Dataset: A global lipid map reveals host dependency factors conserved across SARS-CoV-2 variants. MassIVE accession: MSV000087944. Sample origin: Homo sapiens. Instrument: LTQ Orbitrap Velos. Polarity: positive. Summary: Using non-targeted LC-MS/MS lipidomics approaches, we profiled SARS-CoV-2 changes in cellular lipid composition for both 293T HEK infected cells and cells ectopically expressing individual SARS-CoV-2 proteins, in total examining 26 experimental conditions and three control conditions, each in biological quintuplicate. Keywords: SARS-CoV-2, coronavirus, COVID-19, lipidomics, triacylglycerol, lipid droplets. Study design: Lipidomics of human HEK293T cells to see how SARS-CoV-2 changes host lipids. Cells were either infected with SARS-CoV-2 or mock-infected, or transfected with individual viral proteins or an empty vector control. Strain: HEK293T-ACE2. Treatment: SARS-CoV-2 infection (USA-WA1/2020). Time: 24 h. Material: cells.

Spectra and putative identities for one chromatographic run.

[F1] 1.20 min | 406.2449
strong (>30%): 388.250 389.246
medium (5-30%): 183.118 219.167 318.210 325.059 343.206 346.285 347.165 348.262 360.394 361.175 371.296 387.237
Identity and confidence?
No annotation.

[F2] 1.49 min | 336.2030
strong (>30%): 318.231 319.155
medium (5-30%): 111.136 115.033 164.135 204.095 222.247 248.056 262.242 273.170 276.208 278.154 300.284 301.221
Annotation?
No confident match or formula.

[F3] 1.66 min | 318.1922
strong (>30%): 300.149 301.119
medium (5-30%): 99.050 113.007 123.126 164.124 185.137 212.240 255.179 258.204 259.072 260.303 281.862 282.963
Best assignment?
Unknown.

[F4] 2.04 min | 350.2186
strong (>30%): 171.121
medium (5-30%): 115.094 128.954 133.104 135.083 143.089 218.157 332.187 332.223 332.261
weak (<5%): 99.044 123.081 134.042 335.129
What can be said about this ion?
Not annotated.

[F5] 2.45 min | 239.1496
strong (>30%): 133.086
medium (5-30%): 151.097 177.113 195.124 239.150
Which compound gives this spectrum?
pentaethylene glycol, OCCOCCOCCOCCOCCO; C10H22O6, [M+H]+. No standard was run. Class: Organooxygen compounds.
Assigned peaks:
- 133.086 = C6H13O3+ (piece *CCOCCOCCO)
- 151.097 = C6H15O4+ (piece *OCCOCCOCCO)
- 177.113 = C8H17O4+ (piece *CCOCCOCCOCCO)
- 195.124 = C8H19O5+ (C2H4O lost)
- 239.150 = C10H23O6+ (precursor)
Possible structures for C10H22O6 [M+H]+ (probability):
- pentaethylene glycol, OCCOCCOCCOCCOCCO, p=0.93
- other, p=0.07

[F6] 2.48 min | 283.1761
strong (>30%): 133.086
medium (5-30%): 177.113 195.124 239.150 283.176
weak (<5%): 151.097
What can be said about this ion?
Ion formula C12H27O7+; adduct and structure open. Class: Organooxygen compounds.
Assigned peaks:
- 133.086 = C6H13O3+ (C6H14O4 lost)
- 177.113 = C8H17O4+ (C4H10O3 lost)
- 195.124 = C8H19O5+ (C4H8O2 lost)
- 239.150 = C10H23O6+ (C2H4O lost)
- 283.176 = C12H27O7+ (precursor)

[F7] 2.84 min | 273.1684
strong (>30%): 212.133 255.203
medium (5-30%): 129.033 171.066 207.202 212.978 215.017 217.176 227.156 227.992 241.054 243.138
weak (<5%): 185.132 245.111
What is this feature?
No annotation.

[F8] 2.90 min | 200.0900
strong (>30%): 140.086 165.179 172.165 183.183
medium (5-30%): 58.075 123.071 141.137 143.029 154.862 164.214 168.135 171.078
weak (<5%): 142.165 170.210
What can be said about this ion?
Unassigned.

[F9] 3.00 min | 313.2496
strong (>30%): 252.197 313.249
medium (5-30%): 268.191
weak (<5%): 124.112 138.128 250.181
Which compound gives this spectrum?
Formula C17H32N2O3 ([M+H]+), rings plus double bonds: 3. No structure assigned.
Assigned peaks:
- 138.128 = C9H16N+ (C8H17NO3 lost)
- 252.197 = C15H26NO2+ (C2H7NO lost)
- 268.191 = C15H26NO3+ (C2H7N lost)
- 313.249 = C17H33N2O3+ (precursor)

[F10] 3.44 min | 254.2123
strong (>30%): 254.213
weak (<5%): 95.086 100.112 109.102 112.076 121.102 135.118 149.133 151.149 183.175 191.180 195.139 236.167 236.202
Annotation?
Ion formula C15H28NO2+; adduct and structure open.
Assigned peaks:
- 95.086 = C7H11+ (C8H17NO2 lost)
- 100.112 = C6H14N+ (C9H14O2 lost)
- 109.102 = C8H13+ (C7H15NO2 lost)
- 112.076 = C6H10NO+ (C9H18O lost)
- 121.102 = C9H13+ (C6H15NO2 lost)
- 135.118 = C10H15+ (C5H13NO2 lost)
- 149.133 = C11H17+ (C4H11NO2 lost)
- 151.149 = C11H19+ (C4H9NO2 lost)
- 183.175 = C12H23O+ (C3H5NO lost)
- 191.180 = C14H23+ (CH5NO2 lost)
- 195.139 = C12H19O2+ (C3H9N lost)
- 236.202 = C15H26NO+ (H2O lost)
- 254.213 = C15H28NO2+ (precursor)

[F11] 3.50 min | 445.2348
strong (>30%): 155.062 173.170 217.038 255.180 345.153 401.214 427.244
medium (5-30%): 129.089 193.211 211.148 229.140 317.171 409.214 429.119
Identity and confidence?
Unassigned.

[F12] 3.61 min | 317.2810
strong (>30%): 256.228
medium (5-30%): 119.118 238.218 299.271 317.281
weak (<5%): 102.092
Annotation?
Ion C17H37N2O3+, likely [M+H]+ of C17H36N2O3; structure open.
Assigned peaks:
- 119.118 = C5H15N2O+ (C12H22O2 lost)
- 238.218 = C15H28NO+ (C2H9NO2 lost)
- 256.228 = C15H30NO2+ (C2H7NO lost)
- 299.271 = C17H35N2O2+ (H2O lost)
- 317.281 = C17H37N2O3+ (precursor)
Possible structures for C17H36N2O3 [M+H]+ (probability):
- O=C(CCCCCCCCCCCO)NCCCNCCO (in silico), p=0.08
- CCCCCCCCCC(O)CC(=O)NCCCNCCO (in silico), p=0.07
- other, p=0.85

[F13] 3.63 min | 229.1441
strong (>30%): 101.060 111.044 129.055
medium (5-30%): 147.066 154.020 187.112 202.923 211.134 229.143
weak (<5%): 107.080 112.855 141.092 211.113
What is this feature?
Ion C12H21O4+, likely [M+H]+ of C12H20O4; structure open.
Assigned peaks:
- 101.060 = C5H9O2+ (C7H12O2 lost)
- 111.044 = C6H7O2+ (C6H14O2 lost)
- 129.055 = C6H9O3+ (C6H12O lost)
- 141.092 = C8H13O2+ (C4H8O2 lost)
- 147.066 = C6H11O4+ (C6H10 lost)
- 211.134 = C12H19O3+ (H2O lost)
- 229.143 = C12H21O4+ (precursor)
Possible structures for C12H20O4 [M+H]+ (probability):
- 1,8-dioxacyclotetradecane-2,7-dione, O=C1CCCCC(=O)OCCCCCCO1, p=0.06
- 2-pentyl-1,3-dioxonane-4,9-dione, CCCCCC1OC(=O)CCCCC(=O)O1, p=0.06
- C=CCCCCOC(=O)CCCCC(=O)O (in silico), p=0.06
- other, p=0.82

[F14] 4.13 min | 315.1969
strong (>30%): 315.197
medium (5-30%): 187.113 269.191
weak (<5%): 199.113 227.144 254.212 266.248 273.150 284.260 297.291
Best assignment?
[M+H]+ of C20H26O3. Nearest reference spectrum 1,4a-dimethyl-9-oxo-7-propan-2-yl-3,4,10,10a-tetrahydro-2H-phenanthrene-1-carboxylic acid, CC(C)c1ccc2c(c1)C(=O)CC1C(C)(C(=O)O)CCCC21C; the fit is partial, so an isomer is as likely. (Lipids and lipid-like molecules / Prenol lipids).
Assigned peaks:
- 187.113 = C13H15O+ (C7H12O2 lost)
- 199.113 = C14H15O+ (C6H12O2 lost)
- 227.144 = C16H19O+ (C4H8O2 lost)
- 269.191 = C19H25O+ (CH2O2 lost)
- 273.150 = C17H21O3+ (C3H6 lost)
- 315.197 = C20H27O3+ (precursor)

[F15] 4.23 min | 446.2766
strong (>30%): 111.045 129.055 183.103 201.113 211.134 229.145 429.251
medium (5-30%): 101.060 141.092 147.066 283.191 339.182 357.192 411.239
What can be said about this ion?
Ion C22H40NO8+, likely [M+NH4]+ of C22H36O8; structure open.
Assigned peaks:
- 101.060 = C5H9O2+
- 111.045 = C6H7O2+
- 129.055 = C6H9O3+
- 141.092 = C8H13O2+
- 147.066 = C6H11O4+
- 183.103 = C10H15O3+
- 201.113 = C10H17O4+
- 211.134 = C12H19O3+
- 229.145 = C12H21O4+
- 283.191 = C16H27O4+ (C6H13NO4 lost)
- 357.192 = C18H29O7+ (C4H11NO lost)
- 411.239 = C22H35O7+ (H2O + NH3 lost)
- 429.251 = C22H37O8+ (NH3 lost)
Possible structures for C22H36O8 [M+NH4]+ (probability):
- O=C1CCCCC(=O)OCCCCOC(=O)CCCCC(=O)OCCCCCCO1 (in silico), p=0.09
- CC1(C)COC(=O)CCCCC(=O)OCC(C)(C)COC(=O)CCCCC(=O)OC1, p=0.04
- O=C1CCCCCCC(=O)OCCCCOC(=O)CCCCC(=O)OCCCCO1 (in silico), p=0.03
- other, p=0.84

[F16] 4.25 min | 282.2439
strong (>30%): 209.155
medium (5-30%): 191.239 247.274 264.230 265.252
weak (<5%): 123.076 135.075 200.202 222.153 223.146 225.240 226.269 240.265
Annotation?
Ion formula C17H32NO2+; adduct and structure open.
Assigned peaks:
- 209.155 = C13H21O2+ (C4H11N lost)

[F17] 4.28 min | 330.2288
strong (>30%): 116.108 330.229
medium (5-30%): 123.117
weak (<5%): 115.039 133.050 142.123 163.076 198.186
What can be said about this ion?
Ion C17H32NO5+, likely [M+H]+ of C17H31NO5; structure open. Class: Fatty Acyls.
Assigned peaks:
- 116.108 = C6H14NO+
- 123.117 = C9H15+
- 142.123 = C8H16NO+ (C9H16O4 lost)
- 330.229 = C17H32NO5+ (precursor)
Possible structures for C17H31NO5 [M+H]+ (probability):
- COCCN1C(C)(C)CC(OC(=O)CCCC(=O)O)CC1(C)C (in silico), p=0.09
- COCCN1C(C)(C)CC(OC(=O)CCC(=O)OC)CC1(C)C (in silico), p=0.06
- other, p=0.85

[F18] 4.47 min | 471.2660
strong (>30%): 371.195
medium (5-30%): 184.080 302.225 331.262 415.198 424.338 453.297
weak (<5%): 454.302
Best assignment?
Unknown.

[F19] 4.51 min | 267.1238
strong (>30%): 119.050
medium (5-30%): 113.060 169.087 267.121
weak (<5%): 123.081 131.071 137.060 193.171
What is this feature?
Ion formula C14H19O5+; adduct and structure open. Class: Benzene and substituted derivatives.
Assigned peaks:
- 113.060 = C6H9O2+ (C8H10O3 lost)
- 119.050 = C8H7O+ (C6H12O4 lost)
- 169.087 = C9H13O3+ (C5H6O2 lost)

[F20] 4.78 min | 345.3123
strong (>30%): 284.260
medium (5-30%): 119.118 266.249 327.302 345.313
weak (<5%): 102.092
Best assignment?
Best ion formula, uncertain: C19H41N2O3+.
Assigned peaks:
- 119.118 = C5H15N2O+
- 266.249 = C17H32NO+ (C2H9NO2 lost)
- 284.260 = C17H34NO2+ (C2H7NO lost)
- 327.302 = C19H39N2O2+ (H2O lost)
- 345.313 = C19H41N2O3+ (precursor)
Possible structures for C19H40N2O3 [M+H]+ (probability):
- C[N+](C)([O-])CCCNC(=O)CCCCCCCCCCCCCO (in silico), p=0.13
- other, p=0.87
